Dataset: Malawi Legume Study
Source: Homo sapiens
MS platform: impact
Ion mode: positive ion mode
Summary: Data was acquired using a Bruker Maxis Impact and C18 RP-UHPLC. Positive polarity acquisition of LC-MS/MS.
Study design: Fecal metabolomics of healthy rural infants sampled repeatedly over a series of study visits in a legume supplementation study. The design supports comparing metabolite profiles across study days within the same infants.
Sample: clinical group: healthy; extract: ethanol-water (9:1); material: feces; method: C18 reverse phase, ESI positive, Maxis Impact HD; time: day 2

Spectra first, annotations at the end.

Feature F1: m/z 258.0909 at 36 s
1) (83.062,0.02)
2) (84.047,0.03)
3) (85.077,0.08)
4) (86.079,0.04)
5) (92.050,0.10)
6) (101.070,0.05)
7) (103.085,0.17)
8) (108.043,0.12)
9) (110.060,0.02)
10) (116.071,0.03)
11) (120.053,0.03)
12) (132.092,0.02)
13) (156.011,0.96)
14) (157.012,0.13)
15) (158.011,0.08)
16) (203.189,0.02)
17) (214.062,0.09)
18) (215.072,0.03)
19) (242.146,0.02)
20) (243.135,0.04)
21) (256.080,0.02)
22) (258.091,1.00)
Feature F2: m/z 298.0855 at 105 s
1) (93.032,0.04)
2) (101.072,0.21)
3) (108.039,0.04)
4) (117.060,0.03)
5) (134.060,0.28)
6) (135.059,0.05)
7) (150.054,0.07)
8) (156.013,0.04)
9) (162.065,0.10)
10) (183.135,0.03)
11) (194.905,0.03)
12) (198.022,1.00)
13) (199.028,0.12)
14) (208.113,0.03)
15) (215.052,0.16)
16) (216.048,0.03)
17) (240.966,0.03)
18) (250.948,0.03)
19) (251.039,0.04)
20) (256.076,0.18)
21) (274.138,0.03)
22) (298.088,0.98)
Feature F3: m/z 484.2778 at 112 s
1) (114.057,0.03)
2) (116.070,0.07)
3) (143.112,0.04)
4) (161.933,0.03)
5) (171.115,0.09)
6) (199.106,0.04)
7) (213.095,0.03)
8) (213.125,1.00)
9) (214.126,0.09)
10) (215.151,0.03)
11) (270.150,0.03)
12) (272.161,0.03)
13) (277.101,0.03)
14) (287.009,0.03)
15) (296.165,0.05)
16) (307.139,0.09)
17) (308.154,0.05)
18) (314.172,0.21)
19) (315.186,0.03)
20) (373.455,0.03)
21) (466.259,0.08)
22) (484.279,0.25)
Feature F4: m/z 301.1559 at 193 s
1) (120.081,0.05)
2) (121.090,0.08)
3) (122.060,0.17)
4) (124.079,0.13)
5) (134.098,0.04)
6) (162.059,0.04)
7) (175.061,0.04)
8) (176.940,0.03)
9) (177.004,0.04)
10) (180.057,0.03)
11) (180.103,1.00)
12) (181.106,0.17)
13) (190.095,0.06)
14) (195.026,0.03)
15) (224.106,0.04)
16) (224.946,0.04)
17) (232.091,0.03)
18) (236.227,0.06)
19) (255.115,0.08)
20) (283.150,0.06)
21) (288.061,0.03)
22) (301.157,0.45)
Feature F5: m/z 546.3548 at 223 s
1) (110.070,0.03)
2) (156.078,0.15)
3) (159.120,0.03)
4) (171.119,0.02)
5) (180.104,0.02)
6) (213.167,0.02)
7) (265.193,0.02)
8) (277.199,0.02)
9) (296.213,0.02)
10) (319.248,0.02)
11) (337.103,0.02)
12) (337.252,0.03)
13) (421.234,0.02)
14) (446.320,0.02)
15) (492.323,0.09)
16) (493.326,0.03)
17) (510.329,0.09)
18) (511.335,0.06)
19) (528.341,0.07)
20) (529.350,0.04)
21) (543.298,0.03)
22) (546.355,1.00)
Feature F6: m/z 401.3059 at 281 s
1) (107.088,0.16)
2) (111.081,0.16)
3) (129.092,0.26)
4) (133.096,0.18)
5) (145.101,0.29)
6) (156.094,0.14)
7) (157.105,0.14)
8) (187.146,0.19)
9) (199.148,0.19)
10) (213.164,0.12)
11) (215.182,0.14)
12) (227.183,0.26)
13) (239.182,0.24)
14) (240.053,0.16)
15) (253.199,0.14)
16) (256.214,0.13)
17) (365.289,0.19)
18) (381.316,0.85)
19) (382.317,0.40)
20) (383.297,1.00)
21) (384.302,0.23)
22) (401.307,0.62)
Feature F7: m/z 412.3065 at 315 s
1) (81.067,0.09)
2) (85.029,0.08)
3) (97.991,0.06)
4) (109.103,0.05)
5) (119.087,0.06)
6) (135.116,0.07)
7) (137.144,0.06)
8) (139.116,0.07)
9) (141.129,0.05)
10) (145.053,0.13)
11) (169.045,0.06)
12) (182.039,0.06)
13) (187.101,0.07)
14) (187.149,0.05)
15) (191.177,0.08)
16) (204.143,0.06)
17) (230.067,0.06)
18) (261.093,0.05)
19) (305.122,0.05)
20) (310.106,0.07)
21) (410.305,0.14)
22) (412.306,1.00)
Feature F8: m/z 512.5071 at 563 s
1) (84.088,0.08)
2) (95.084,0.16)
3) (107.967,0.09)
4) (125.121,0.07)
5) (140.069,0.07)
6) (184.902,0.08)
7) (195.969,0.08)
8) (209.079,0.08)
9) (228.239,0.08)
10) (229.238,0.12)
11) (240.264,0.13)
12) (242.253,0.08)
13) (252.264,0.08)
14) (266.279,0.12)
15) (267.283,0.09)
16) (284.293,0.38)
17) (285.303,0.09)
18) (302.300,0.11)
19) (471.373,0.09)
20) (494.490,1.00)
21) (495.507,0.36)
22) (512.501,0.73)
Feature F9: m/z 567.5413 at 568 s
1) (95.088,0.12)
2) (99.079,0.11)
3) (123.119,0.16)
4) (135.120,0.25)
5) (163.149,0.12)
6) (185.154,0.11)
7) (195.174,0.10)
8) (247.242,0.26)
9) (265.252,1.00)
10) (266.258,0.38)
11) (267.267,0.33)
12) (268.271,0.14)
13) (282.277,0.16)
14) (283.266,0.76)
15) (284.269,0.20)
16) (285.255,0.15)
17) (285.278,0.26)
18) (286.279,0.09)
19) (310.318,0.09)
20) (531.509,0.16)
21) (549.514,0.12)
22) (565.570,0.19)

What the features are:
F1 (258.0909): Ion C10H16N3O3S+, likely [M+H]+ of C10H15N3O3S; structure open. Class: Benzene and substituted derivatives.
Peak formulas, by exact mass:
85.077: C4H9N2+
92.050: C6H6N+
101.070: C4H9N2O+
103.085: C4H11N2O+
156.011: C6H6NO2S+
258.091: precursor
F2 (298.0855): Ion C12H16N3O4S+, likely [M+H]+ of C12H15N3O4S; structure open. Class: Benzene and substituted derivatives.
Peak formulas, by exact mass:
101.072: C4H9N2O+
134.060: C8H8NO+
135.059: C4H11N2OS+
198.022: C8H8NO3S+
256.076: C10H14N3O3S+
298.088: precursor
F3 (484.2778): Ion C22H38N5O7+, likely [M+H]+ of C22H37N5O7; structure open.
Peak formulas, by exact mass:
116.070: C5H10NO2+
171.115: C8H15N2O2+
213.125: C10H17N2O3+
307.139: C14H19N4O4+
314.172: C14H24N3O5+
484.279: precursor
F4 (301.1559): The ion is C17H21N2O3+.
Peak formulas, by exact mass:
120.081: C8H10N+
122.060: C7H8NO+
180.103: C10H14NO2+
255.115: C15H15N2O2+
301.157: precursor
F5 (546.3548): [M+H]+ of C30H47N3O6: His-CA, CC(CCC(=O)NC(Cc1cnc[nH]1)C(=O)O)C1CCC2C3C(O)CC4CC(O)CCC4(C)C3CC(O)C12C, or an isomer much like it. Class: Steroids and steroid derivatives.
Peak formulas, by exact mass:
110.070: C5H8N3+
156.078: C6H10N3O2+
171.119: C13H15+
180.104: C10H14NO2+
265.193: C15H25N2O2+
277.199: C21H25+
296.213: C19H26N3+
319.248: C17H35O5+
421.234: C22H33N2O6+
492.323: C30H42N3O3+
528.341: C30H46N3O5+
546.355: precursor
Ranked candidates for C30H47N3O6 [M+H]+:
His-CA, CC(CCC(=O)NC(Cc1cnc[nH]1)C(=O)O)C1CCC2C3C(O)CC4CC(O)CCC4(C)C3CC(O)C12C 0.49
not listed 0.51
F6 (401.3059): The ion is C26H41O3+.
Peak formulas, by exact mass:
111.081: C7H11O+
129.092: C7H13O2+
145.101: C11H13+
199.148: C15H19+
213.164: C16H21+
215.182: C16H23+
239.182: C18H23+
253.199: C19H25+
365.289: C26H37O+
383.297: C26H39O2+
401.307: precursor
F7 (412.3065): Lipid: CAR 16:2;O (C23H41NO5, [M+H]+).
Peak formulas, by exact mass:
85.029: C4H5O2+
109.103: C8H13+
119.087: C9H11+
135.116: C10H15+
141.129: C9H17O+
187.149: C14H19+
412.306: precursor
F8 (512.5071): The ion is C32H66NO3+.
Peak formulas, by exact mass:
284.293: C18H38NO+
494.490: C32H64NO2+
512.501: precursor
F9 (567.5413): The ion is C36H71O4+. Class: Fatty Acyls.
Peak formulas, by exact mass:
99.079: C6H11O+
163.149: C12H19+
185.154: C11H21O2+
195.174: C13H23O+
247.242: C18H31+
265.252: C18H33O+
267.267: C18H35O+
283.266: C18H35O2+
285.278: C18H37O2+
